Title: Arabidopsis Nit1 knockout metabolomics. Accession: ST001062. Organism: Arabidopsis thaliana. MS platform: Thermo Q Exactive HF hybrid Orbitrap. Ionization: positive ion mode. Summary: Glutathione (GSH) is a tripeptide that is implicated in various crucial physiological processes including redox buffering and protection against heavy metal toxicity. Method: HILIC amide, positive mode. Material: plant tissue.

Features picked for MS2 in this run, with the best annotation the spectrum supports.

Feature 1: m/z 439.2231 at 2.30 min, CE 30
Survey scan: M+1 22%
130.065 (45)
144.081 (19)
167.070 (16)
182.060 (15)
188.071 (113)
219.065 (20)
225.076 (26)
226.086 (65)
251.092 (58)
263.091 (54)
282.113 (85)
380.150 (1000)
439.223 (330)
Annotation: Composition C25H31N2O5+; not identified further.
Annotated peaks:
m/z 439.223 C25H31N2O5+ (precursor)
m/z 380.150 C22H22NO5+
m/z 282.113 C17H16NO3+
m/z 263.091 C14H15O5+
m/z 251.092 C13H15O5+
m/z 226.086 C14H12NO2+
m/z 188.071 C11H10NO2+
m/z 130.065 C9H8N+

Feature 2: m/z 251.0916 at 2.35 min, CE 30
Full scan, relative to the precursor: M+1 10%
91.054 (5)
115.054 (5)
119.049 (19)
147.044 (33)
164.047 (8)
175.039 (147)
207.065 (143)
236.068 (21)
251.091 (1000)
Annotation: Composition C13H15O5+; not identified further.
Annotated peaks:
m/z 251.091 C13H15O5+ (precursor)
m/z 236.068 C12H12O5+•
m/z 207.065 C11H11O4+
m/z 175.039 C10H7O3+
m/z 147.044 C9H7O2+
m/z 119.049 C8H7O+

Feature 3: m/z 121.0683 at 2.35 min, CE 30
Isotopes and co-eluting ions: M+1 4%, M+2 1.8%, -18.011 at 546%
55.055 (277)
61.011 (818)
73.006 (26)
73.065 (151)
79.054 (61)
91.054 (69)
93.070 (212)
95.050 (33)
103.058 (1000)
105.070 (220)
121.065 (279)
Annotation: Likely formula C5H12OS ([M+H]+, ion C5H13OS+). Likely class: Organooxygen compounds.
Annotated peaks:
m/z 103.058 C5H11S+
m/z 73.065 C4H9O+
m/z 61.011 C2H5S+
m/z 55.055 C4H7+
Structure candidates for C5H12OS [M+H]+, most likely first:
4-methylsulanylbutan-2-ol, CSCCC(C)O: 45%
none of these: 55%

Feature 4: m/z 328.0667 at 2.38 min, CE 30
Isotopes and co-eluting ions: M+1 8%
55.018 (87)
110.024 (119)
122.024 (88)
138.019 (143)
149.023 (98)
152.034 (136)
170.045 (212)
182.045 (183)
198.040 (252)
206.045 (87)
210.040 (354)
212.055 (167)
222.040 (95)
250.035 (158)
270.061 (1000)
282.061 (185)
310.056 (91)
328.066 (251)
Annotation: Composition C13H14NO9+; not identified further.
Annotated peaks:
m/z 328.066 C13H14NO9+ (precursor)
m/z 310.056 C13H12NO8+
m/z 282.061 C12H12NO7+
m/z 270.061 C11H12NO7+
m/z 250.035 C11H8NO6+
m/z 222.040 C10H8NO5+
m/z 212.055 C9H10NO5+
m/z 210.040 C9H8NO5+
m/z 206.045 C10H8NO4+
m/z 198.040 C8H8NO5+
m/z 182.045 C8H8NO4+
m/z 170.045 C7H8NO4+
m/z 152.034 C7H6NO3+
m/z 149.023 C8H5O3+
m/z 138.019 C6H4NO3+
m/z 122.024 C6H4NO2+
m/z 110.024 C5H4NO2+
m/z 55.018 C3H3O+

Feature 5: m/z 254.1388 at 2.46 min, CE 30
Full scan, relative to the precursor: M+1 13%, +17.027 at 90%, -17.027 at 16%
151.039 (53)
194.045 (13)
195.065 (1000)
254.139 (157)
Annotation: Likely formula C13H20NO4 ([M]+, ion C13H20NO4+).
Annotated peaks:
m/z 254.139 C13H20NO4+ (precursor)
m/z 195.065 C10H11O4+
m/z 151.039 C8H7O3+
Structure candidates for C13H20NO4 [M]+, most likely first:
2-(4-hydroxy-3-methoxybenzoyl)oxyethyl-trimethylazanium, COc1cc(C(=O)OCC[N+](C)(C)C)ccc1O (in silico): 15%
none of these: 85%

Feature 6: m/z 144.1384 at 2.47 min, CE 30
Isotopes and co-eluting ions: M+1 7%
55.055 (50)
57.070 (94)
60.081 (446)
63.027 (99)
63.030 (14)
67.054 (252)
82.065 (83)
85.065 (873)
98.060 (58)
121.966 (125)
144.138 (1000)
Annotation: Composition C8H18NO+; not identified further.
Annotated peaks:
m/z 144.138 C8H18NO+ (precursor)
m/z 85.065 C5H9O+
m/z 82.065 C5H8N+
m/z 67.054 C5H7+
m/z 60.081 C3H10N+
m/z 57.070 C4H9+
m/z 55.055 C4H7+
Structure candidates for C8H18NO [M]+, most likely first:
trimethyl(5-oxopentyl)azanium, C[N+](C)(C)CCCCC=O: 10%
N,N,N-trimethyl-N-(4-oxopentyl)ammonium, CC(=O)CCC[N+](C)(C)C: 6%
CC(CC=O)C[N+](C)(C)C (in silico): 3%
none of these: 81%

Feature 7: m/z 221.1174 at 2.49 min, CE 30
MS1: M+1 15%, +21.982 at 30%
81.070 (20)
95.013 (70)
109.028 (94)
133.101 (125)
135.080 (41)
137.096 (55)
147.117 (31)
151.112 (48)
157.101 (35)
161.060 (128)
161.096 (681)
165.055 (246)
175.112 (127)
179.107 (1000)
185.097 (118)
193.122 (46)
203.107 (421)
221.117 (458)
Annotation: Composition C13H17O3+; not identified further. Possibly formed in the source.
Annotated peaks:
m/z 221.117 C13H17O3+ (precursor)
m/z 203.107 C13H15O2+
m/z 193.122 C12H17O2+
m/z 185.097 C13H13O+
m/z 179.107 C11H15O2+
m/z 175.112 C12H15O+
m/z 165.055 C9H9O3+
m/z 161.096 C11H13O+
m/z 161.060 C10H9O2+
m/z 151.112 C10H15O+
m/z 137.096 C9H13O+
m/z 135.080 C9H11O+
m/z 133.101 C10H13+
m/z 109.028 C6H5O2+
m/z 95.013 C5H3O2+

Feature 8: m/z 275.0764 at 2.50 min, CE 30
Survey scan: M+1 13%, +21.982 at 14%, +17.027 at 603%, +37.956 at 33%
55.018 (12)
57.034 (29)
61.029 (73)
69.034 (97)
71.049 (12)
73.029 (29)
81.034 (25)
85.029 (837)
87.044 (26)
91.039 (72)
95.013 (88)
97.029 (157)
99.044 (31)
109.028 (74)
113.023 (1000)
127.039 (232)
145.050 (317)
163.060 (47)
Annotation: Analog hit: 2-methyl-3-[(2S,3R,4S,5S,6R)-3,4,5-trihydroxy-6-(hydroxymethyl)oxan-2-yl]oxypyran-4-one | Cc1occc(=O)c1OC1OC(CO)C(O)C(O)C1O | [M+H]+ | delta -14.0157 | -CH2. So [M+H]+ of C11H14O8. The link is tentative.
Annotated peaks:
m/z 145.050 C6H9O4+
m/z 127.039 C6H7O3+
m/z 113.023 C5H5O3+
m/z 109.028 C6H5O2+
m/z 97.029 C5H5O2+
m/z 95.013 C5H3O2+
m/z 91.039 C3H7O3+
m/z 85.029 C4H5O2+
m/z 81.034 C5H5O+
m/z 69.034 C4H5O+
m/z 61.029 C2H5O2+
m/z 57.034 C3H5O+
m/z 55.018 C3H3O+

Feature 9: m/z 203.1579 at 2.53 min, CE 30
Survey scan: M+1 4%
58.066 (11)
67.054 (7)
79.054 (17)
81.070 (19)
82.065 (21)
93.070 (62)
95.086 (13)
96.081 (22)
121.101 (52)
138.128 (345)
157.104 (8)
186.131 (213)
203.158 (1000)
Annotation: Composition C10H23N2S+; not identified further.
Annotated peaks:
m/z 203.158 C10H23N2S+ (precursor)
m/z 186.131 C10H20NS+
m/z 138.128 C9H16N+
m/z 96.081 C6H10N+
m/z 93.070 C7H9+
m/z 82.065 C5H8N+
m/z 81.070 C6H9+
m/z 79.054 C6H7+

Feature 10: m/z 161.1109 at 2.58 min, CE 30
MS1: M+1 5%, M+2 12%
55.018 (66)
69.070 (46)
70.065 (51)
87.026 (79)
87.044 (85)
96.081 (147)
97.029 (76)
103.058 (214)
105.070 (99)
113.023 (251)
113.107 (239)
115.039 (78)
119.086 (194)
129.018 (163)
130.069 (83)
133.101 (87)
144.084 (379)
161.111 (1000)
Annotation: Likely formula C7H16N2S ([M+H]+, ion C7H17N2S+).
Annotated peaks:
m/z 161.111 C7H17N2S+ (precursor)
m/z 144.084 C7H14NS+
m/z 130.069 C6H12NS+
m/z 113.107 C6H13N2+
m/z 103.058 C5H11S+
m/z 96.081 C6H10N+
m/z 87.026 C4H7S+
m/z 70.065 C4H8N+
m/z 69.070 C5H9+

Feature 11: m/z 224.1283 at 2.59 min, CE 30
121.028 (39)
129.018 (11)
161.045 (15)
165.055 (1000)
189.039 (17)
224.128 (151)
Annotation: Composition C12H18NO3+; not identified further.
Annotated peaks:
m/z 224.128 C12H18NO3+ (precursor)
m/z 165.055 C9H9O3+

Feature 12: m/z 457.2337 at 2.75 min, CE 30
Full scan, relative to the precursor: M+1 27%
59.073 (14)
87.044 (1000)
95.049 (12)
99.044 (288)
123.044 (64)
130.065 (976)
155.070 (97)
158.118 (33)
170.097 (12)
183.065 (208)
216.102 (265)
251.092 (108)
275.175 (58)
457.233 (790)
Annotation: Tentative composition C25H33N2O6+.
Annotated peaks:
m/z 457.233 C25H33N2O6+ (precursor)
m/z 275.175 C16H23N2O2+
m/z 251.092 C13H15O5+
m/z 216.102 C13H14NO2+
m/z 183.065 C9H11O4+
m/z 155.070 C8H11O3+
m/z 130.065 C9H8N+
m/z 123.044 C7H7O2+
m/z 99.044 C5H7O2+
m/z 87.044 C4H7O2+

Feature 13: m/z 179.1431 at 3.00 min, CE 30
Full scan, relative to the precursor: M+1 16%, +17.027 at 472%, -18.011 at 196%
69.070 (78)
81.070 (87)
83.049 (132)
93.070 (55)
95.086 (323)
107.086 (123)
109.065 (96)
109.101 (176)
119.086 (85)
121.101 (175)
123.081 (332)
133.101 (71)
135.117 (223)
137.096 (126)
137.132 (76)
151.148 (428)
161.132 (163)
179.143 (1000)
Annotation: Composition C12H19O+; not identified further.
Annotated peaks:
m/z 179.143 C12H19O+ (precursor)
m/z 161.132 C12H17+
m/z 151.148 C11H19+
m/z 137.132 C10H17+
m/z 137.096 C9H13O+
m/z 135.117 C10H15+
m/z 133.101 C10H13+
m/z 123.081 C8H11O+
m/z 121.101 C9H13+
m/z 119.086 C9H11+
m/z 109.101 C8H13+
m/z 109.065 C7H9O+
m/z 107.086 C8H11+
m/z 95.086 C7H11+
m/z 93.070 C7H9+
m/z 83.049 C5H7O+
m/z 81.070 C6H9+
m/z 69.070 C5H9+

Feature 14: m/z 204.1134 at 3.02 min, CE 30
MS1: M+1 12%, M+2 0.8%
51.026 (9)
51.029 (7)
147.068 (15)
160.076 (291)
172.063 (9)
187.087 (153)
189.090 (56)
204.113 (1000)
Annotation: Likely formula C11H13N3O ([M+H]+, ion C11H14N3O+). Likely class: Indoles and derivatives.
Annotated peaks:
m/z 204.113 C11H14N3O+ (precursor)
m/z 189.090 C10H11N3O+•
m/z 187.087 C11H11N2O+
m/z 160.076 C10H10NO+
Structure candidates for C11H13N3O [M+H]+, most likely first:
COc1ccc2[nH]cc(CC(=N)N)c2c1 (in silico): 20%
none of these: 80%

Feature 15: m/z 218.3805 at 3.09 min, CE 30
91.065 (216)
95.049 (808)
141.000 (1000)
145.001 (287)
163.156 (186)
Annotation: Unknown.

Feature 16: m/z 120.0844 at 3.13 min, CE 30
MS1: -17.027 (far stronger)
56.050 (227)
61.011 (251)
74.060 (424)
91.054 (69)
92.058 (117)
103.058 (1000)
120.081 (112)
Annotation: Likely formula C5H13NS ([M+H]+, ion C5H14NS+).
Annotated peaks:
m/z 103.058 C5H11S+
m/z 61.011 C2H5S+
m/z 56.050 C3H6N+

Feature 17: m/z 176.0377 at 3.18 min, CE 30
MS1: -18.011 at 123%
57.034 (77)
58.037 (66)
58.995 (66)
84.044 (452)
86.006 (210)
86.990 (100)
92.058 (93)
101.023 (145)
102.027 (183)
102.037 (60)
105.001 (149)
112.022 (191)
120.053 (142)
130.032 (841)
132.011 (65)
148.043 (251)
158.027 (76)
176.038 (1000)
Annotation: Composition C6H10NO3S+; not identified further. Likely class: Carboxylic acids and derivatives.
Annotated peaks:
m/z 176.038 C6H10NO3S+ (precursor)
m/z 158.027 C6H8NO2S+
m/z 148.043 C5H10NO2S+
m/z 132.011 C4H6NO2S+
m/z 130.032 C5H8NOS+
m/z 112.022 C5H6NS+
m/z 105.001 C3H5O2S+
m/z 102.037 C4H8NS+
m/z 101.023 C4H5O3+
m/z 86.990 C3H3OS+
m/z 86.006 C3H4NS+
m/z 84.044 C4H6NO+
m/z 58.995 C2H3S+
m/z 57.034 C3H5O+
Structure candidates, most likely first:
2-acetyl-1,3-thiazolidine-4-carboxylic acid, CC(=O)C1NC(C(=O)O)CS1 as [M+H]+: 35%
2-(1,2-dihydroxyethyl)-1,3-thiazolidine-4-carboxylic acid, O=C(O)C1CSC(C(O)CO)N1 as [M+H-H2O]+: 4%
O=CCC1NC(C(=O)O)CS1 as [M+H]+ (in silico): 3%
none of these: 58%

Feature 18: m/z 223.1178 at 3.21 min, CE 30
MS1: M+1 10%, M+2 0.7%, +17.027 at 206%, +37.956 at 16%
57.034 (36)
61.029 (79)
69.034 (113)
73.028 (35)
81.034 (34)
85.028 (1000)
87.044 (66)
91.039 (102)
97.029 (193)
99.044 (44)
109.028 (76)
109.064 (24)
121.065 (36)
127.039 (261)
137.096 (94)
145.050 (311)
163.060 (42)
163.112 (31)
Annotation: Likely formula C9H18O6 ([M+H]+, ion C9H19O6+).
Annotated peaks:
m/z 163.060 C6H11O5+
m/z 145.050 C6H9O4+
m/z 127.039 C6H7O3+
m/z 109.028 C6H5O2+
m/z 99.044 C5H7O2+
m/z 97.029 C5H5O2+
m/z 91.039 C3H7O3+
m/z 87.044 C4H7O2+
m/z 85.028 C4H5O2+
m/z 69.034 C4H5O+
m/z 61.029 C2H5O2+
Structure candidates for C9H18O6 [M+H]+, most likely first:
2-(hydroxymethyl)-6-propan-2-yloxyoxane-3,4,5-triol, CC(C)OC1OC(CO)C(O)C(O)C1O: 14%
2-(hydroxymethyl)-6-propoxyoxane-3,4,5-triol, CCCOC1OC(CO)C(O)C(O)C1O: 6%
none of these: 80%

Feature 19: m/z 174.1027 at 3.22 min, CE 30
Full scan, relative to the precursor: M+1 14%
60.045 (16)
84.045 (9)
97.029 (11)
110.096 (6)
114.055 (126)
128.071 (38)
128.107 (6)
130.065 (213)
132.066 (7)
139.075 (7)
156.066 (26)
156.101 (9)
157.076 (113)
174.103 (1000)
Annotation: Likely formula C10H11N3 ([M+H]+, ion C10H12N3+).
Annotated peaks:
m/z 174.103 C10H12N3+ (precursor)
m/z 157.076 C10H9N2+
m/z 130.065 C9H8N+
Structure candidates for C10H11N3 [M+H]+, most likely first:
2-(1H-indol-3-yl)ethanimidamide, N=C(N)Cc1c[nH]c2ccccc12: 44%
none of these: 56%

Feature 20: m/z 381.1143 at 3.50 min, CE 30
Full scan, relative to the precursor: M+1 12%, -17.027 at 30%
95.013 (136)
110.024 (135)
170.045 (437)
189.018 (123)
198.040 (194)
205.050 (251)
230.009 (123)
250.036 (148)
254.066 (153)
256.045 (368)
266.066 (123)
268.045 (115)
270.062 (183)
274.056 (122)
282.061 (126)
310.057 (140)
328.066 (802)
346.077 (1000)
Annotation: Likely formula C13H17NO11 ([M+NH4]+, ion C13H21N2O11+).
Annotated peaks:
m/z 346.077 C13H16NO10+
m/z 328.066 C13H14NO9+
m/z 310.057 C13H12NO8+
m/z 282.061 C12H12NO7+
m/z 274.056 C10H12NO8+
m/z 270.062 C11H12NO7+
m/z 268.045 C11H10NO7+
m/z 266.066 C12H12NO6+
m/z 256.045 C10H10NO7+
m/z 254.066 C11H12NO6+
m/z 250.036 C11H8NO6+
m/z 205.050 C11H9O4+
m/z 198.040 C8H8NO5+
m/z 170.045 C7H8NO4+
m/z 110.024 C5H4NO2+
m/z 95.013 C5H3O2+

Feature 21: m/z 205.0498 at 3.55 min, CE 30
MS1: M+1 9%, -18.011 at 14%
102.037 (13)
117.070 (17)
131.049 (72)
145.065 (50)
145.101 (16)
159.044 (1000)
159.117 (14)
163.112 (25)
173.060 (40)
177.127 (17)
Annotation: Composition C11H9O4+; not identified further.
Annotated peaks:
m/z 159.044 C10H7O2+
m/z 131.049 C9H7O+

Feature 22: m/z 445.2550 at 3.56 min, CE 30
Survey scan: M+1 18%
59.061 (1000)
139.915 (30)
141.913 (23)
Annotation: Composition C21H37N2O8+; not identified further. Another ion of the same compound would help confirm this.
Annotated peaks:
m/z 59.061 C2H7N2+

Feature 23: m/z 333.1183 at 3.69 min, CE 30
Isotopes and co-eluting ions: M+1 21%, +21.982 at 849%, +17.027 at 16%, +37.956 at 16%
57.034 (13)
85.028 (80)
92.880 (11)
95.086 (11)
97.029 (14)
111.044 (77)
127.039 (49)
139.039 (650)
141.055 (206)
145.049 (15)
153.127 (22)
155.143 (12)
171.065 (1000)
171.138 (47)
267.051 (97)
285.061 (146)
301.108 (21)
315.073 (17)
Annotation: Likely formula C14H20O9 ([M+H]+, ion C14H21O9+). Likely class: Organooxygen compounds.
Annotated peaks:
m/z 285.061 C12H13O8+
m/z 267.051 C12H11O7+
m/z 171.138 C10H19O2+
m/z 171.065 C8H11O4+
m/z 141.055 C7H9O3+
m/z 139.039 C7H7O3+
m/z 127.039 C6H7O3+
m/z 111.044 C6H7O2+
m/z 85.028 C4H5O2+
Structure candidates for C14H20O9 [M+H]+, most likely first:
Koaburaside, COc1cc(OC2OC(CO)C(O)C(O)C2O)cc(OC)c1O: 23%
Leonuriside A, COc1cc(O)cc(OC)c1OC1OC(CO)C(O)C(O)C1O: 7%
COc1ccc(O)c(OC2OC(CO)C(O)C(O)C2O)c1OC: 3%
COc1cc(OC2OC(CO)C(O)C(O)C2O)cc(O)c1OC: 3%
none of these: 64%

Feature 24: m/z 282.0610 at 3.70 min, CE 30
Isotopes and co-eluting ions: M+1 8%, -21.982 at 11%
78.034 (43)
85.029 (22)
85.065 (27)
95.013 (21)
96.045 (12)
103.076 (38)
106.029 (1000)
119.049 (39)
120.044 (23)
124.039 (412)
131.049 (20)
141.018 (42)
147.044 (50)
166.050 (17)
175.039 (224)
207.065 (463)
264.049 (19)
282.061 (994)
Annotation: Tentative composition C12H12NO7+.
Annotated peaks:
m/z 282.061 C12H12NO7+ (precursor)
m/z 207.065 C11H11O4+
m/z 175.039 C10H7O3+
m/z 147.044 C9H7O2+
m/z 141.018 C6H5O4+
m/z 124.039 C6H6NO2+
m/z 106.029 C6H4NO+
m/z 78.034 C5H4N+
Structure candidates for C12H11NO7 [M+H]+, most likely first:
O=C1OC(C(O)COC(=O)c2cccnc2)C(O)=C1O: 17%
O=C1OC(C(O)CO)C(OC(=O)c2cccnc2)=C1O: 14%
none of these: 69%

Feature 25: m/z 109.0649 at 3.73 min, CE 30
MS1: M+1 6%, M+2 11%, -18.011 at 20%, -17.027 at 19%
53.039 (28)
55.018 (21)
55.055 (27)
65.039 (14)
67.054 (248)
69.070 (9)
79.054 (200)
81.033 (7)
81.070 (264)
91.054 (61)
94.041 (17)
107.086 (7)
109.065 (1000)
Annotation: Composition C7H9O+; not identified further.
Annotated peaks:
m/z 109.065 C7H9O+ (precursor)
m/z 91.054 C7H7+
m/z 81.070 C6H9+
m/z 79.054 C6H7+
m/z 67.054 C5H7+
m/z 65.039 C5H5+
m/z 55.055 C4H7+
m/z 55.018 C3H3O+
m/z 53.039 C4H5+

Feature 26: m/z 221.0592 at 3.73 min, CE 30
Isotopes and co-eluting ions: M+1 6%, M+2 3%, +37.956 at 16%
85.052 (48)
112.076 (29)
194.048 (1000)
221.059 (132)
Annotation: Likely formula C7H12N2O4S ([M+H]+, ion C7H13N2O4S+).
Annotated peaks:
m/z 221.059 C7H13N2O4S+ (precursor)
m/z 194.048 C6H12NO4S+
Structure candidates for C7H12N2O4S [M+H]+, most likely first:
N#CC1COCCN1CCS(=O)(=O)O (in silico): 16%
none of these: 84%

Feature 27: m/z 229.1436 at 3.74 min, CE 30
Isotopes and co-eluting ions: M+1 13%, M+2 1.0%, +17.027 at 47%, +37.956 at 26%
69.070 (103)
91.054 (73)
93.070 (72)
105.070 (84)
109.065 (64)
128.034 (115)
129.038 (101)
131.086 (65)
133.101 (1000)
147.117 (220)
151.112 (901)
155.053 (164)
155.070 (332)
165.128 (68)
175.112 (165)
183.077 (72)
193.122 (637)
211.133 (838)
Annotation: Composition C12H21O4+; not identified further.
Annotated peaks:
m/z 211.133 C12H19O3+
m/z 193.122 C12H17O2+
m/z 175.112 C12H15O+
m/z 165.128 C11H17O+
m/z 155.070 C8H11O3+
m/z 151.112 C10H15O+
m/z 147.117 C11H15+
m/z 133.101 C10H13+
m/z 131.086 C10H11+
m/z 109.065 C7H9O+
m/z 105.070 C8H9+
m/z 93.070 C7H9+
m/z 91.054 C7H7+
m/z 69.070 C5H9+

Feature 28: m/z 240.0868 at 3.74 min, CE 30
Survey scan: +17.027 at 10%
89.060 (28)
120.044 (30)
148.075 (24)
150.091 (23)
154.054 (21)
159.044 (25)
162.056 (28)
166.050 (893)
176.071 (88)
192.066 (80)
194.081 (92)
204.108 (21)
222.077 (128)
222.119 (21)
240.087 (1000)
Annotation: Likely formula C11H13NO5 ([M+H]+, ion C11H14NO5+).
Annotated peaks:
m/z 240.087 C11H14NO5+ (precursor)
m/z 222.077 C11H12NO4+
m/z 194.081 C10H12NO3+
m/z 192.066 C10H10NO3+
m/z 176.071 C10H10NO2+
m/z 166.050 C8H8NO3+

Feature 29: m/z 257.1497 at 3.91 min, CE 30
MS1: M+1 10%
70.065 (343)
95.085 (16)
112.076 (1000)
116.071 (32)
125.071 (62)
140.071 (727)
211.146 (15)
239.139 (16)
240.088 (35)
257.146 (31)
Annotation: Composition C12H21N2O4+; not identified further. Likely class: Carboxylic acids and derivatives.
Annotated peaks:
m/z 140.071 C7H10NO2+
m/z 125.071 C6H9N2O+
m/z 112.076 C6H10NO+
m/z 70.065 C4H8N+
